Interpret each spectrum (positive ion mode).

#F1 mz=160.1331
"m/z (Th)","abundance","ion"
"55.0547","6","C4H7+ loss of C4H11NO2"
"56.9652","5",""
"58.0655","3",""
"60.0812","14","C3H10N+ loss of C5H8O2"
"71.0494","2",""
"72.0446","2",""
"72.0810","15","C4H10N+ loss of C4H8O2"
"83.0492","3",""
"84.0808","3",""
"84.9597","11",""
"86.0601","4",""
"86.0964","25","C5H12N+ loss of C3H6O2"
"87.0997","3",""
"90.0550","2",""
"99.0916","12",""
"100.0756","100","C5H10NO+ loss of C3H8O"
"101.0596","21","C5H9O2+ loss of C3H9N"
"101.0788","11",""
"111.0202","2",""
"114.0370","2",""
"114.0913","4",""
"117.1021","13",""
"119.0183","3",""
"133.0166","3",""
"133.0340","2",""
"142.1226","32","C8H16NO+ loss of H2O"
"143.1261","6",""
"160.1331","46","C8H18NO2+ precursor"
ID: Composition C8H18NO2+; not identified further. (p = 0.99). Eluted at 0.4 min.

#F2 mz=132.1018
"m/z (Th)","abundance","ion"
"56.9652","5",""
"69.0702","6","C5H9+ loss of CH5NO2"
"72.0810","2",""
"72.9374","17",""
"84.9598","4",""
"86.0965","100","C5H12N+ loss of CH2O2"
"87.0997","3",""
"90.9476","8",""
"99.0032","3",""
"110.0122","4",""
"113.9636","13",""
"114.0913","5","C6H12NO+ loss of H2O"
"122.0192","6",""
"132.1018","3","C6H14NO2+ precursor"
ID: Ion C6H14NO2+, likely [M+H]+ of C6H13NO2; structure open. Likely class: Carboxylic acids and derivatives. (p = 0.98). Eluted at 0.2 min.
Candidates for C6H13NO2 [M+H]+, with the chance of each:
  Leucine, CC(C)CC(N)C(=O)O (25%)
  Isoleucine, CCC(C)C(N)C(=O)O (12%)
  Norleucine, CCCCC(N)C(=O)O (5%)
  none of these (58%)

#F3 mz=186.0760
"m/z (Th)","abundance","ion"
"55.9349","12",""
"60.0448","4","C2H6NO+ loss of C6H6O3"
"84.0445","43","C4H6NO+ loss of C4H6O3"
"84.9597","32",""
"86.0965","10","C5H12N+ loss of C3O4"
"90.9477","7",""
"98.0600","10","C5H8NO+ loss of C3H4O3"
"102.9701","7",""
"105.9347","9",""
"113.9637","8",""
"119.9752","5",""
"123.9454","9",""
"124.0395","8","C6H6NO2+ loss of C2H6O2"
"126.0549","100","C6H8NO2+ loss of C2H4O2"
"126.0912","4",""
"127.0585","4",""
"128.1069","12",""
"128.9507","9",""
"135.9453","5",""
"140.1433","12",""
"144.0655","22","C6H10NO3+ loss of C2H2O"
"145.1335","14",""
"146.9613","7",""
"163.9402","15",""
"168.0656","6","C8H10NO3+ loss of H2O"
"168.1383","5",""
"181.9509","9",""
"186.0760","13","C8H12NO4+ precursor"
ID: Composition C8H12NO4+; not identified further. (p = 1.00). Eluted at 0.1 min.
Candidates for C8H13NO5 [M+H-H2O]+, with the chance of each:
  CC(=O)NC1C2OCC(O2)C(O)C1O (17%)
  none of these (83%)

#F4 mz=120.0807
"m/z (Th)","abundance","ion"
"77.0387","1",""
"91.0542","15","C7H7+ loss of CH3N"
"93.0699","29","C7H9+ loss of HCN"
"95.0491","8",""
"103.0542","44","C8H7+ loss of NH3"
"104.0574","1",""
"105.0448","1",""
"120.0807","100","C8H10N+ precursor"
ID: Composition C8H10N+; not identified further. (p = 1.00). Eluted at 0.4 min.

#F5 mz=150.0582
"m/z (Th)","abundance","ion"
"56.0499","88","C3H6N+ loss of C2H6O2S"
"61.0110","35","C2H5S+ loss of C3H7NO2"
"68.9824","2",""
"74.0238","5","C2H4NO2+ loss of C3H8S"
"74.0602","8","C3H8NO+ loss of C2H4OS"
"82.0139","3",""
"84.0444","3","C4H6NO+ loss of CH6OS"
"85.0285","3","C4H5O2+ loss of CH7NS"
"86.9928","3",""
"87.0263","12","C4H7S+ loss of CH5NO2"
"88.0757","2",""
"89.0597","9",""
"100.0243","9",""
"102.0549","28","C4H8NO2+ loss of CH4S"
"104.0528","100","C4H10NS+ loss of CH2O2"
"105.0034","3",""
"105.0564","3",""
"106.0098","2",""
"110.0086","4",""
"118.0350","2",""
"128.0191","18",""
"133.0317","67","C5H9O2S+ loss of NH3"
"134.0352","3",""
"146.0298","2",""
"150.0584","10","C5H12NO2S+ precursor"
ID: C5H11NO2S, seen as [M+H]+. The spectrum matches Methionine, C(N)(CCSC)C(=O)O (MSI level 2). Class: Carboxylic acids and derivatives. Eluted at 0.4 min.

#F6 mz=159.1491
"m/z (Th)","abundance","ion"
"72.0446","2",""
"72.0810","12","C4H10N+ loss of C4H9NO"
"86.0601","3",""
"86.0965","20","C5H12N+ loss of C3H7NO"
"99.0916","13","C5H11N2+ loss of C3H8O"
"100.0756","100","C5H10NO+ loss of C3H9N"
"101.0789","3",""
"117.1022","13","C5H13N2O+ loss of C3H6"
"142.1226","32","C8H16NO+ loss of NH3"
"159.1492","11","C8H19N2O+ precursor"
ID: Ion C8H19N2O+, likely [M+H]+ of C8H18N2O; structure open. Likely class: Carboxylic acids and derivatives. (p = 0.92). Eluted at 0.4 min.
Candidates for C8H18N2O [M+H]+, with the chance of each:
  C3:0 Cadaverine, CCC(=O)NCCCCCN (37%)
  none of these (63%)

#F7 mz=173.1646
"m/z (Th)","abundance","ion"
"56.9652","2",""
"69.0702","3",""
"71.0494","7","C4H7O+ loss of C5H14N2"
"72.0447","4",""
"72.0810","16","C4H10N+ loss of C5H11NO"
"86.0965","100","C5H12N+ loss of C4H9NO"
"87.0997","3",""
"88.0756","2",""
"100.0756","15","C5H10NO+ loss of C4H11N"
"103.1229","7","C5H15N2+ loss of C4H6O"
"113.1073","4",""
"114.0913","77","C6H12NO+ loss of C3H9N"
"115.0947","3",""
"128.1069","5","C7H14NO+ loss of C2H7N"
"130.0863","2",""
"131.1178","37","C6H15N2O+ loss of C3H6"
"156.1383","38","C9H18NO+ loss of NH3"
"157.1419","2",""
"173.1648","38","C9H21N2O+ precursor"
ID: Ion C9H21N2O+, likely [M+H]+ of C9H20N2O; structure open. Likely class: Carboximidic acids and derivatives. (p = 1.00). Eluted at 0.5 min.
Candidates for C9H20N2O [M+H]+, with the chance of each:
  N-(5-aminopentyl)butanamide, CCCC(=O)NCCCCCN (in silico) (10%)
  N-(5-aminopentyl)-2-methylpropanamide, CC(C)C(=O)NCCCCCN (9%)
  none of these (81%)

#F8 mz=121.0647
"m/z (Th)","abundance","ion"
"56.9652","2",""
"77.0387","3","C6H5+ loss of C2H4O"
"91.0542","27","C7H7+ loss of CH2O"
"92.0575","1",""
"93.0699","42","C7H9+ loss of CO"
"94.0732","2",""
"95.0491","15","C6H7O+ loss of C2H2"
"103.0542","35","C8H7+ loss of H2O"
"104.0574","2",""
"105.0447","2",""
"121.0647","100","C8H9O+ precursor"
ID: Composition C8H9O+; not identified further. (p = 1.00). Eluted at 0.4 min.

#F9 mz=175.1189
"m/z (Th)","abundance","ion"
"56.9653","2",""
"60.0561","63",""
"61.0401","17",""
"70.0654","100","C4H8N+ loss of C2H7N3O2"
"71.0494","2",""
"71.0687","2",""
"72.0811","8","C4H10N+ loss of C2H5N3O2"
"84.0809","14",""
"85.0285","4",""
"86.0964","4",""
"97.0284","10",""
"112.0757","9",""
"112.0869","8","C5H10N3+ loss of CH5NO2"
"113.0709","4","C5H9N2O+ loss of CH6N2O"
"114.0551","2",""
"115.0390","14",""
"115.0866","8","C5H11N2O+ loss of CH4N2O"
"116.0706","61","C5H10NO2+ loss of CH5N3"
"130.0864","11",""
"130.0975","24","C5H12N3O+ loss of CH3NO"
"130.1228","2",""
"157.1081","4","C6H13N4O+ loss of H2O"
"158.0811","4",""
"158.0926","20","C6H12N3O2+ loss of NH3"
"159.0759","4",""
"175.1191","72","C6H15N4O2+ precursor"
ID: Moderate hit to Arginine, N=C(N)NCCCC(N)C(=O)O; C6H14N4O2 as [M+H]+. The formula is firmer than the structure. Compound class: Organic acids and derivatives > Carboxylic acids and derivatives. Eluted at 0.3 min.

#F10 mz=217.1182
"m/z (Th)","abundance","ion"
"56.0499","3","C3H6N+ loss of C6H11NO4"
"56.9652","2",""
"70.0654","17","C4H8N+ loss of C5H9NO4"
"72.0810","11","C4H10N+ loss of C5H7NO4"
"74.0603","35","C3H8NO+ loss of C6H9NO3"
"84.9598","2",""
"114.0549","2","C5H8NO2+ loss of C4H9NO2"
"116.0706","100","C5H10NO2+ loss of C4H7NO2"
"117.0739","3",""
"174.9914","12",""
"193.0019","8",""
"199.1075","5","C9H15N2O3+ loss of H2O"
ID: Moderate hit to H-thr-pro-oh, CC(O)C(N)C(=O)N1CCCC1C(=O)O; C9H16N2O4 as [M+H]+. The formula is firmer than the structure. Compound class: Carboxylic acids and derivatives. Eluted at 0.4 min.

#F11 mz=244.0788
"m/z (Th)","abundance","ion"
"56.9653","2",""
"70.0654","11","C4H8N+ loss of C4H7NaO6"
"72.0810","3","C4H10N+ loss of C4H5NaO6"
"84.0445","4","C4H6NO+ loss of C4H9NaO5"
"84.0809","47","C5H10N+ loss of C3H5NaO6"
"84.9598","4",""
"86.0965","9","C5H12N+ loss of C3H3NaO6"
"100.0757","11","C5H10NO+ loss of C3H5NaO5"
"101.1073","7",""
"112.0506","11",""
"114.0913","6","C6H12NO+ loss of C2H3NaO5"
"116.0706","13","C5H10NO2+ loss of C3H5NaO4"
"128.1069","3",""
"129.1022","7",""
"143.0190","5",""
"147.1129","6",""
"161.0292","4",""
"174.9920","3",""
"193.0020","3",""
"203.0225","4",""
"209.1293","3",""
"220.9815","3",""
"226.0690","17","C8H13NNaO5+ loss of H2O"
"226.1183","6",""
"226.1547","3",""
"227.1028","7",""
"227.1383","4",""
"244.0791","100","C8H15NNaO6+ precursor"
ID: Ion C8H15NNaO6+, likely [M+Na]+ of C8H15NO6; structure open. (p = 0.92). Eluted at 0.3 min.
Candidates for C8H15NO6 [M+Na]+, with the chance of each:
  N-Acetyl-D-Mannosamine, CC(=O)NC(C=O)C(O)C(O)C(O)CO (18%)
  N-acetylglucosamine, CC(=O)NC1C(O)OC(CO)C(O)C1O (10%)
  none of these (72%)

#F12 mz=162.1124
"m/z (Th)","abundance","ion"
"60.0812","21","C3H10N+ loss of C4H6O3"
"85.0285","7","C4H5O2+ loss of C3H11NO"
"102.0913","7","C5H12NO+ loss of C2H4O2"
"103.0389","29","C4H7O3+ loss of C3H9N"
"104.0422","1",""
"162.1125","100","C7H16NO3+ precursor"
ID: Composition C7H16NO3+; not identified further. (p = 1.00). Eluted at 0.3 min.

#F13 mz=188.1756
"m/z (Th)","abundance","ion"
"58.0656","15","C3H8N+ loss of C6H14N2O"
"70.0654","4","C4H8N+ loss of C5H14N2O"
"72.0446","4",""
"72.0810","100","C4H10N+ loss of C5H12N2O"
"73.0842","2",""
"84.0808","6","C5H10N+ loss of C4H12N2O"
"100.0756","84","C5H10NO+ loss of C4H12N2"
"101.0789","2",""
"112.0757","3",""
"112.1121","12","C7H14N+ loss of C2H8N2O"
"114.0913","36","C6H12NO+ loss of C3H10N2"
"116.0706","4",""
"117.1022","14","C5H13N2O+ loss of C4H9N"
"126.0912","2",""
"131.1179","8","C6H15N2O+ loss of C3H7N"
"143.1179","2",""
"165.0069","2",""
"171.1492","89","C9H19N2O+ loss of NH3"
"172.1527","6",""
"188.1757","92","C9H22N3O+ precursor"
ID: Best structure, with high confidence: N8-Acetylspermidine, CC(=O)NCCCCNCCCN (C9H21N3O, [M+H]+). Likely class: Carboximidic acids and derivatives. (p = 0.94). Eluted at 0.3 min.
Candidates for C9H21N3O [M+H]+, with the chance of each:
  N8-Acetylspermidine, CC(=O)NCCCCNCCCN (94%)
  none of these (6%)

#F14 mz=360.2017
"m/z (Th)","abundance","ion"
"89.0597","37","C4H9O2+"
"107.0702","3",""
"120.0807","100",""
"121.0841","4",""
"131.0490","3",""
"133.0859","20",""
"149.0595","3",""
"151.0964","3",""
"166.0863","89","C9H12NO2+ loss of C8H18O5"
"167.0898","4",""
"177.1120","4","C8H17O4+ loss of C9H13NO3"
"195.1226","55","C8H19O5+ loss of C9H11NO2"
ID: Formula only (level 4): ion C17H30NO7+; adduct uncertain. Eluted at 0.4 min.

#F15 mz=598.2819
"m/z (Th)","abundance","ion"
"60.0448","12","C2H6NO+"
"74.0602","19","C3H8NO+"
"84.0444","24","C4H6NO+"
"85.0284","2",""
"86.0964","3",""
"96.0443","6","C5H6NO+"
"97.0284","4","C5H5O2+"
"98.0600","7","C5H8NO+"
"108.0443","3",""
"126.0549","100","C6H8NO2+"
"127.0389","4","C6H7O3+"
"127.0585","3",""
"132.1018","11","C6H14NO2+"
"138.0549","44","C7H8NO2+"
"144.0655","43","C6H10NO3+"
"168.0655","15","C8H10NO3+"
"186.0760","57","C8H12NO4+"
"187.0795","3",""
"187.1440","13","C9H19N2O2+"
"204.0867","76","C8H14NO5+"
"205.0899","3",""
"215.1390","6","C10H19N2O3+"
"233.1495","70","C10H21N2O4+"
"234.1529","3",""
"366.1395","12","C14H24NO10+"
ID: Ion C24H44N3O14+, likely [M+H]+ of C24H43N3O14; structure open. Likely class: Organooxygen compounds. (p = 1.00). Eluted at 0.4 min.
Candidates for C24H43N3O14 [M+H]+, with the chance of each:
  CCC(C)C(NC(=O)C(N)C(C)OC1OC(CO)C(O)C(OC2OC(CO)C(O)C(O)C2O)C1NC(C)=O)C(=O)O (in silico) (8%)
  CC(=O)NC1C(OC(C)C(N)C(=O)NC(CC(C)C)C(=O)O)OC(CO)C(O)C1OC1OC(CO)C(O)C(O)C1O (in silico) (4%)
  none of these (88%)

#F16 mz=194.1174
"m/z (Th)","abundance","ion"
"56.9653","3",""
"58.0656","16","C3H8N+ loss of C8H8O2"
"70.0655","3","C4H8N+ loss of C7H8O2"
"82.0652","2",""
"84.9598","4",""
"89.0597","18",""
"98.0601","17","C5H8NO+ loss of C6H8O"
"98.0964","3","C6H12N+ loss of C5H4O2"
"107.0492","2","C7H7O+ loss of C4H9NO"
"121.0650","3","C8H9O+ loss of C3H7NO"
"126.0552","2","C6H8NO2+ loss of C5H8"
"133.0858","4",""
"135.0440","52","C8H7O2+ loss of C3H9N"
"136.0472","2",""
"136.1125","2","C9H14N+ loss of C2H2O2"
"148.1119","3","C10H14N+ loss of CH2O2"
"149.0121","3",""
"152.0707","7","C8H10NO2+ loss of C3H6"
"153.0270","4",""
"168.9746","3",""
"170.9733","3",""
"171.0379","4",""
"174.9848","2",""
"176.1071","2",""
"182.9361","2",""
"184.9691","4",""
"191.9413","8",""
"194.1175","100","C11H16NO2+ precursor"
ID: Composition C11H16NO2+; not identified further. (p = 0.99). Eluted at 0.1 min.
Candidates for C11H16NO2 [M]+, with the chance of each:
  C[N+](C)(C)CC(=O)c1ccc(O)cc1 (in silico) (6%)
  (4-carboxyphenyl)methyl-trimethylazanium, C[N+](C)(C)Cc1ccc(C(=O)O)cc1 (4%)
  none of these (90%)

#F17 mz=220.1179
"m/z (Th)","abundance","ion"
"57.0703","3","C4H9+ loss of C5H9NO5"
"59.0496","2","C3H7O+ loss of C6H11NO4"
"60.0448","5",""
"69.0701","4","C5H9+ loss of C4H9NO5"
"72.0446","9","C3H6NO+ loss of C6H12O4"
"72.0810","3",""
"73.0286","2","C3H5O2+ loss of C6H13NO3"
"74.0602","15",""
"85.0648","8","C5H9O+ loss of C4H9NO4"
"86.0964","7","C5H12N+ loss of C4H6O5"
"90.0549","100","C3H8NO2+ loss of C6H10O3"
"95.0491","4","C6H7O+ loss of C3H11NO4"
"98.0236","8","C4H4NO2+ loss of C5H14O3"
"103.0752","8","C5H11O2+ loss of C4H7NO3"
"116.0341","15","C4H6NO3+ loss of C5H12O2"
"118.0861","3",""
"124.0756","13","C7H10NO+ loss of C2H8O4"
"132.1019","4",""
"142.0862","7","C7H12NO2+ loss of C2H6O3"
"166.0860","3","C9H12NO2+ loss of 3 H2O"
"173.1284","5",""
"174.1124","3","C8H16NO3+ loss of CH2O2"
"174.9913","4",""
"184.0967","22","C9H14NO3+ loss of 2 H2O"
"191.0762","3",""
"193.0019","3",""
"202.1072","29","C9H16NO4+ loss of H2O"
"220.1179","27","C9H18NO5+ precursor"
ID: Level 2: pantothenic acid | C9H17NO5 | [M+H]+ | CC(C)(CO)C(O)C(=O)NCCC(=O)O. Belongs to Organic oxygen compounds / Organooxygen compounds. Eluted at 0.4 min.

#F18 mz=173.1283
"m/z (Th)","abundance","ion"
"71.0493","3","C4H7O+ loss of C4H10N2O"
"72.0446","5","C3H6NO+ loss of C5H11NO"
"72.0810","19","C4H10N+ loss of C4H7NO2"
"86.0965","52","C5H12N+ loss of C3H5NO2"
"100.0756","8","C5H10NO+ loss of C3H7NO"
"103.1229","4","C5H15N2+ loss of C3H2O2"
"113.1073","5","C6H13N2+ loss of C2H4O2"
"114.0913","100","C6H12NO+ loss of C2H5NO"
"115.0947","3",""
"128.1069","5","C7H14NO+ loss of CH3NO"
"131.1178","50","C6H15N2O+ loss of C2H2O"
"156.1383","19",""
"173.1284","9","C8H17N2O2+ precursor"
ID: [M+H]+ of N-(4-acetamidobutyl)acetamide (C8H16N2O2); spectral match. CC(=O)NCCCCNC(C)=O. Class: Organic acids and derivatives > Carboxylic acids and derivatives. Eluted at 0.5 min.

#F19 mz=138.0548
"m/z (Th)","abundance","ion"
"56.0499","6","C3H6N+ loss of C4H2O2"
"56.9651","4",""
"67.0545","2",""
"68.0499","3",""
"69.0338","29","C4H5O+ loss of C3H3NO"
"82.0653","22","C5H8N+ loss of C2O2"
"84.0445","23","C4H6NO+ loss of C3H2O"
"84.0809","12",""
"95.0493","3",""
"96.0443","100","C5H6NO+ loss of C2H2O"
"97.0284","7","C5H5O2+ loss of C2H3N"
"100.0244","2",""
"110.0601","10","C6H8NO+ loss of CO"
"121.0648","23",""
"128.0705","20",""
"130.0861","3",""
"138.0550","94","C7H8NO2+ precursor"
ID: Composition C7H8NO2+; not identified further. Possibly formed in the source. (p = 1.00). Eluted at 0.2 min.

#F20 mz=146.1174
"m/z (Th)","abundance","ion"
"60.0812","44","C3H10N+ loss of C4H6O2"
"70.0654","2",""
"72.0446","3",""
"84.0809","5","C5H10N+ loss of C2H6O2"
"86.0965","21","C5H12N+ loss of C2H4O2"
"87.0441","83","C4H7O2+ loss of C3H9N"
"87.0997","2",""
"88.0474","2",""
"128.1069","14","C7H14NO+ loss of H2O"
"130.0862","3",""
"146.1175","100","C7H16NO2+ precursor"
ID: Composition C7H16NO2+; not identified further. (p = 1.00). Eluted at 0.3 min.

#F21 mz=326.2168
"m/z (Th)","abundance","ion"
"86.0965","69","C5H12N+"
"89.0597","68","C4H9O2+"
"107.0703","6","C4H11O3+"
"132.1019","71","C6H14NO2+ loss of C8H18O5"
"133.0859","34",""
"151.0965","6","C6H15O4+ loss of C8H17NO3"
"177.1121","7","C8H17O4+ loss of C6H15NO3"
"195.1227","100","C8H19O5+ loss of C6H13NO2"
"196.1262","4",""
ID: Composition C14H32NO7+; not identified further. Another ion of the same compound would help confirm this. (p = 0.90). Eluted at 0.4 min.

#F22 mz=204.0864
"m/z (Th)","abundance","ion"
"60.0448","4","C2H6NO+ loss of C6H8O4"
"81.0337","2","C5H5O+ loss of C3H9NO4"
"84.0445","17","C4H6NO+ loss of C4H8O4"
"96.0443","7","C5H6NO+ loss of C3H8O4"
"97.0284","3","C5H5O2+ loss of C3H9NO3"
"98.0600","8","C5H8NO+ loss of C3H6O4"
"109.0285","4","C6H5O2+ loss of C2H9NO3"
"126.0549","42","C6H8NO2+ loss of C2H6O3"
"127.0391","2","C6H7O3+ loss of C2H7NO2"
"138.0550","100","C7H8NO2+ loss of CH6O3"
"139.0586","3",""
"144.0655","28","C6H10NO3+ loss of C2H4O2"
"168.0656","13","C8H10NO3+ loss of 2 H2O"
"186.0762","6","C8H12NO4+ loss of H2O"
"204.0866","6","C8H14NO5+ precursor"
ID: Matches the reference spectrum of N-acetylglucosamine. Formula C8H15NO6, ion [M+H-H2O]+, structure CC(=O)NC1C(O)OC(CO)C(O)C1O. The isomer N-Acetyl-D-Mannosamine (CC(=O)NC(C=O)C(O)C(O)C(O)CO) fits about as well. Class: Organic oxygen compounds / Organooxygen compounds. Eluted at 0.2 min.

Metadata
Sample origin: Homo sapiens
MS platform: Q Exactive
Study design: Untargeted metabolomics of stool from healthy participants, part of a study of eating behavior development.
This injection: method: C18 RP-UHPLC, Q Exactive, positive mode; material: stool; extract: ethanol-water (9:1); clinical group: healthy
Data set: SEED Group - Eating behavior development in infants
Keywords: Metabolomics
